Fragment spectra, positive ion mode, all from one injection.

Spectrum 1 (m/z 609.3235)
strong (>30%): 129.0978 173.1258 201.1199 226.1152 244.1264 409.2002 609.3216 [precursor]
medium (5-30%): 130.1004 132.0976 152.0549 198.1164 209.0881 [C5H13N4O5+] 215.1399 [C10H19N2O3+] 227.1137 262.1356 294.1801 [C15H24N3O3+] 316.1537 410.2149
What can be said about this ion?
C28H45N6O9+; most likely C28H44N6O9 as [M+H]+. No structure assigned. Eluted at 178 s.
Candidates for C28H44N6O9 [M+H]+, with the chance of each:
CC(C)CC(NC(=O)C(N)CO)C(=O)NC(CC(=O)O)C(=O)NC(CCCCN)C(=O)NC(Cc1ccccc1)C(=O)O (in silico): 7%
CCC(C)C(NC(=O)C(N)CO)C(=O)NC(CC(=O)O)C(=O)NC(CCCCN)C(=O)NC(Cc1ccccc1)C(=O)O (in silico): 6%
other: 87%

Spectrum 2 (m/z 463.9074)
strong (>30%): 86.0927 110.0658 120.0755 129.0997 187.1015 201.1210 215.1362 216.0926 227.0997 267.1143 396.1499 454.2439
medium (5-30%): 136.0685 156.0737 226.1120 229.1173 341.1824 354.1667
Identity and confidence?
Unassigned. Eluted at 183 s.

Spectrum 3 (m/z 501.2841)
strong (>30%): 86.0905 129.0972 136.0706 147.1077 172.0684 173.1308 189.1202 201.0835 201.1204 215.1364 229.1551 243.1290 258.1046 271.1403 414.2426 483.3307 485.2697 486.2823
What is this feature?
Unknown. Eluted at 195 s.

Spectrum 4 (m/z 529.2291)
strong (>30%): 120.0765 [C3H10N3O2+] 166.0829 249.1218 [C13H17N2O3+]
medium (5-30%): 102.0492 121.0792 186.0880 207.1105 [C11H15N2O2+] 235.1051 253.1169 [C12H17N2O4+] 277.1169 [C14H17N2O4+] 346.1403
weak (<5%): 103.0501 [C3H7N2O2+] 167.0858 189.0858 [C7H13N2O4+] 199.0686 237.1204 250.1250 364.1470 [C17H22N3O6+]
Which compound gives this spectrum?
C26H33N4O8+; most likely C26H32N4O8 as [M+H]+. No structure assigned. Likely class: Polypeptides. Eluted at 207 s.
Candidates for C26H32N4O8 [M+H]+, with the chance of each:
NC(Cc1ccccc1)C(=O)NC(CCC(=O)O)C(=O)NC(CO)C(=O)NC(Cc1ccccc1)C(=O)O (in silico): 22%
other: 78%

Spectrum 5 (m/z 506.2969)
strong (>30%): 166.0829 171.1096 185.1619 213.1564 270.1793 [C13H24N3O3+]
medium (5-30%): 86.0914 120.0758 [C3H10N3O2+] 129.0621 167.0868 186.1646 214.1608 237.1213 242.1489 [C11H20N3O3+] 271.1826 294.1435 [C14H20N3O4+] 313.2208 [C15H29N4O3+] 341.2168 [C16H29N4O4+] 407.2283 [C20H31N4O5+ (C5H9NO lost)]
Which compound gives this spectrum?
C25H40N5O6+; most likely C25H39N5O6 as [M+H]+. No structure assigned. Likely class: Polypeptides. Eluted at 219 s.

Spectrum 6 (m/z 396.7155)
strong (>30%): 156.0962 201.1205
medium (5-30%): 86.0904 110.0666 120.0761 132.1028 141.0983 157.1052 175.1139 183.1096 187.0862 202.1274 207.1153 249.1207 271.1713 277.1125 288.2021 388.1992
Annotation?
No confident match or formula. Eluted at 225 s.

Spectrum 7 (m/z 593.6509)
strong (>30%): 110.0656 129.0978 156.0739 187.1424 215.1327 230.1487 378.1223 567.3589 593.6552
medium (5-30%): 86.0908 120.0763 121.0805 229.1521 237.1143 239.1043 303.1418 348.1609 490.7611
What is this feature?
Not annotated. Eluted at 243 s.

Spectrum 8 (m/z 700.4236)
strong (>30%): 201.1207 229.1172 242.1484 [C11H20N3O3+] 342.1985 359.2283 [C16H31N4O5+] 470.2593 583.3449
medium (5-30%): 86.0932 106.0602 201.0619 [C6H9N4O4+] 214.1532 333.0898 341.2145 343.2055 350.1142 357.1708 455.2919 [C20H43N2O9+] 471.2682
What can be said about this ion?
Composition C32H58N7O10+; not identified further. Likely class: Carboxylic acids and derivatives. Eluted at 260 s.

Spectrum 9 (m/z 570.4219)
strong (>30%): 185.1611 199.1777 227.1721
medium (5-30%): 86.0905 186.1643 200.1805 201.1178 213.1561 228.1762 229.1531 [C11H21N2O3+] 231.1676 340.2563
weak (<5%): 120.0777 129.1027 [C6H13N2O+] 132.0957 202.1216 [C13H16NO+] 229.1141 [C5H17N4O6+] 341.2600
What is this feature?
C29H56N5O6+; most likely C29H55N5O6 as [M+H]+. No structure assigned. Eluted at 268 s.

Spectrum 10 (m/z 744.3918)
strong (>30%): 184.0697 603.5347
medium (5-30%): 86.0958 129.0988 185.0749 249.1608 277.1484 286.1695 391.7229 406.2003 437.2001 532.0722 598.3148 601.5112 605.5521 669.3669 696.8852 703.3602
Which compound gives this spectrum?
Not annotated. Eluted at 371 s.

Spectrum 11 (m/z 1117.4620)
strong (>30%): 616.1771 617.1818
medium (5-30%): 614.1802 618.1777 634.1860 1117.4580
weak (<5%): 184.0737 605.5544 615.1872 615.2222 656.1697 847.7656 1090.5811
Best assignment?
Unknown. Eluted at 384 s.

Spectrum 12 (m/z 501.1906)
strong (>30%): 121.0598 171.0777 179.0828 205.0629 [C15H9O+] 260.1170 261.1222 265.1569 275.1419 293.1519 295.1472
medium (5-30%): 107.0807 159.0757 185.0532 223.1099 [C16H15O+] 251.1410 [C18H19O+] 276.1459 294.1570 313.1602
What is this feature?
[M+H]+, C25H31F3O5S, CC1CC2C3CC(F)C4=CC(=O)C=CC4(C)C3(F)C(O)CC2(C)C1(OC(=O)CC)C(=O)SCF, Fluticasone propionate [level 2]. (Steroids and steroid derivatives). Eluted at 390 s.

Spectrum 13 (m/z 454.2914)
strong (>30%): 313.2691
medium (5-30%): 123.1180 137.1438 140.0701 [C7H10NO2+] 173.1605 190.9602 202.0988 236.1195 246.9881 257.2440 280.2579 282.2762 [C18H36NO+] 293.1794 311.2556 [C19H35O3+] 312.2564 314.2763 321.2325 330.8714
Best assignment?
[M+H]+ of LPE 16:0, C21H44NO7P (rule-based lipid annotation). Eluted at 392 s.

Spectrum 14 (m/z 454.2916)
strong (>30%): 313.2720 [C19H37O3+]
medium (5-30%): 282.2778 [C18H36NO+] 283.2810 314.2747
weak (<5%): 98.9805 155.0086 239.2340
What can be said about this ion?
Level 3: LPE 16:0 | C21H44NO7P | [M+H]+. Eluted at 399 s.

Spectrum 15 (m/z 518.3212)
strong (>30%): 459.2476 [C21H41NaO7P+ (C3H9N lost)]
medium (5-30%): 104.1018 146.9797 313.2734 [C19H37O3+] 460.2511 461.2516 478.3278 518.3187 [precursor]
weak (<5%): 184.0695 415.2196
Which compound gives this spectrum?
Composition C24H50NNaO7P+; not identified further. Likely class: Glycerophospholipids. Eluted at 402 s.

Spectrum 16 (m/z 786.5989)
strong (>30%): 184.0708 605.5502 [C39H73O4+]
medium (5-30%): 185.0751 339.2881 [C21H39O3+] 603.5391 604.5336
weak (<5%): 123.1098 302.3015 352.2816 601.5035 606.5549 786.6014 [precursor]
Annotation?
[M+H]+ of PC 36:2, C44H84NO8P (rule-based lipid annotation). Sum composition; the individual chains are not resolved. Eluted at 405 s.

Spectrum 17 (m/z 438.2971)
strong (>30%): 266.2821 [C18H36N+]
medium (5-30%): 155.0069 267.2860 284.2928 [C18H38NO+] 285.2966
weak (<5%): 98.9781
What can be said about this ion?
[M+H]+ of C21H44NO6P. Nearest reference: LPE O-16:1; the fit is partial. The chain is known only by its carbons and double bonds. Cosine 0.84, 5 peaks. Eluted at 411 s.

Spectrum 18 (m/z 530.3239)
strong (>30%): 389.3033 [C25H41O3+]
medium (5-30%): 81.0663 93.0663 95.0784 104.1073 [C5H14NO+] 105.0641 107.0784 119.0833 184.0704 189.1548 213.1660 216.0646 [C12H10NO3+] 217.1628 327.1058 390.3076 452.2279
weak (<5%): 215.0119 228.9758
Identity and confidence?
Composition C27H49NO7P+; not identified further. Eluted at 412 s.

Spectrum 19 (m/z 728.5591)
strong (>30%): 184.0715 [C5H15NO4P+] 337.2719 [C21H37O3+] 339.2873 [C21H39O3+] 392.2885 [C20H43NO4P+]
medium (5-30%): 83.0784 93.0639 111.0722 129.0604 294.3092 308.2976 338.2704 [C20H36NO3+] 340.2944 341.3050 [C21H41O3+] 363.2861 [C23H39O3+] 365.2670 [C22H37O4+] 390.2686 588.5639 591.5322 [C38H71O4+]
Best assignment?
Composition C41H79NO7P+; not identified further. Likely class: Glycerophospholipids. Eluted at 432 s.

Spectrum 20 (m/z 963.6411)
strong (>30%): 482.3226
medium (5-30%): 341.3035 [C21H41O3+] 342.3076 464.3115 483.3275
weak (<5%): 421.2690 484.3280
Annotation?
Composition C46H97N2O14P2+; not identified further. Likely class: Glycerophospholipids. Eluted at 439 s.

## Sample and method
Organism: Homo sapiens
Instrument: maXis
Extract: ethyl acetate and methanol
Method: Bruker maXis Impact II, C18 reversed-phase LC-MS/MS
Material: sputum
Clinical group: cystic fibrosis
Data set: Longitudinal CF Sputum Samples
